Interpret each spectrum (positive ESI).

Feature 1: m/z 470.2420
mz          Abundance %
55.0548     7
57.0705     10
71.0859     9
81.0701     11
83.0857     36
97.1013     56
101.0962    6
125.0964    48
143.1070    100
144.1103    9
Ion C20H40NO9S+, likely [M+NH4]+ of C20H36O9S; structure open. Class: Fatty Acyls. tR 291 s.
Peak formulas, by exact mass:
  55.0548 C4H7+
  57.0705 C4H9+
  71.0859 C5H11+
  81.0701 C6H9+
  83.0857 C6H11+
  97.1013 C7H13+
  101.0962 C6H13O+
  125.0964 C8H13O+
  143.1070 C8H15O2+

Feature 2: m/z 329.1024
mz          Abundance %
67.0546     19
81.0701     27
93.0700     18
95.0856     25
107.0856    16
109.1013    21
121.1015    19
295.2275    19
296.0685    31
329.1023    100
Ion C18H17O6+, likely [M+H]+ of C18H16O6; structure open. tR 294 s.
Peak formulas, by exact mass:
  67.0546 C5H7+
  81.0701 C6H9+
  93.0700 C7H9+
  95.0856 C7H11+
  107.0856 C8H11+
  296.0685 C17H12O5+•
  329.1023 C18H17O6+ (precursor)

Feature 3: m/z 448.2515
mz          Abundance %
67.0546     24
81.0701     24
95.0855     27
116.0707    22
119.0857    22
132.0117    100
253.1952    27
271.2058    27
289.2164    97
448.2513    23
Formula only (level 4): C25H37NO4S, [M+H]+. tR 294 s.
Peak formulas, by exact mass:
  67.0546 C5H7+
  81.0701 C6H9+
  95.0855 C7H11+
  116.0707 C5H10NO2+
  119.0857 C9H11+
  132.0117 C4H6NO2S+
  253.1952 C19H25+ (C6H13NO4S lost)
  271.2058 C19H27O+ (C6H11NO3S lost)
  289.2164 C19H29O2+ (C6H9NO2S lost)
  448.2513 C25H38NO4S+ (precursor)

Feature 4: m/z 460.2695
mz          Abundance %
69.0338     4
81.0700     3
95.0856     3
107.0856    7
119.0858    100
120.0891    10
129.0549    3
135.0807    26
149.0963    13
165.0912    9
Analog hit: Eplerenone | COC(=O)C1C=C2CC(=O)CCC2(C)C23OC2CC2(C)C(CCC24CCC(=O)O4)C13 | [M+NH4]+ | delta +28.0313 | +C2H4. So [M+NH4]+ of C26H34O6. The scaffold is a hypothesis. tR 299 s.
Peak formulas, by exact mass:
  69.0338 C4H5O+
  107.0856 C8H11+
  119.0858 C9H11+
  129.0549 C6H9O3+
  135.0807 C9H11O+

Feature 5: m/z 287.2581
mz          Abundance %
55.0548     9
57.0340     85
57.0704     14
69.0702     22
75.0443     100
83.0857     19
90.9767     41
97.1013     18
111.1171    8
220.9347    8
Ion C17H35O3+, likely [M+H]+ of C17H34O3; structure open. tR 309 s.
Peak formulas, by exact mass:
  55.0548 C4H7+
  57.0340 C3H5O+
  57.0704 C4H9+
  69.0702 C5H9+
  75.0443 C3H7O2+
  83.0857 C6H11+
  97.1013 C7H13+ (C10H22O3 lost)
  111.1171 C8H15+ (C9H20O3 lost)

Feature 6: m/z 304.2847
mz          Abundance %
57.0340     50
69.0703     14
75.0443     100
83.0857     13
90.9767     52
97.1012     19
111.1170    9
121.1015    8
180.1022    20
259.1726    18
Composition C17H38NO3+; not identified further. tR 309 s.
Peak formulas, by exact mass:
  57.0340 C3H5O+
  69.0703 C5H9+
  75.0443 C3H7O2+
  83.0857 C6H11+
  97.1012 C7H13+
  111.1170 C8H15+ (C9H23NO3 lost)
  121.1015 C9H13+ (C8H25NO3 lost)

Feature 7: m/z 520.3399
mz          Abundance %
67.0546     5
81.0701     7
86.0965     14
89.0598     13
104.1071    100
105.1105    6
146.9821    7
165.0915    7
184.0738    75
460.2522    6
Ion C26H51NO7P+, likely [M+H]+ of C26H50NO7P; structure open. Class: Glycerophospholipids. tR 315 s.
Peak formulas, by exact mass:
  67.0546 C5H7+
  81.0701 C6H9+
  86.0965 C5H12N+
  104.1071 C5H14NO+
  165.0915 C10H13O2+
  184.0738 C5H15NO4P+

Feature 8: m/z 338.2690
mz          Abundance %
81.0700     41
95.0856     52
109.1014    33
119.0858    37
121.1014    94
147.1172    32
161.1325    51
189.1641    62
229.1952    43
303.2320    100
Ion C20H36NO3+, likely [M+NH4]+ of C20H32O3; structure open. tR 319 s.
Peak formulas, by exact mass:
  81.0700 C6H9+
  95.0856 C7H11+
  109.1014 C8H13+
  119.0858 C9H11+
  121.1014 C9H13+
  147.1172 C11H15+ (C9H21NO3 lost)
  161.1325 C12H17+ (C8H19NO3 lost)
  189.1641 C14H21+ (C6H15NO3 lost)
  229.1952 C17H25+ (C3H11NO3 lost)
  303.2320 C20H31O2+ (H2O + NH3 lost)
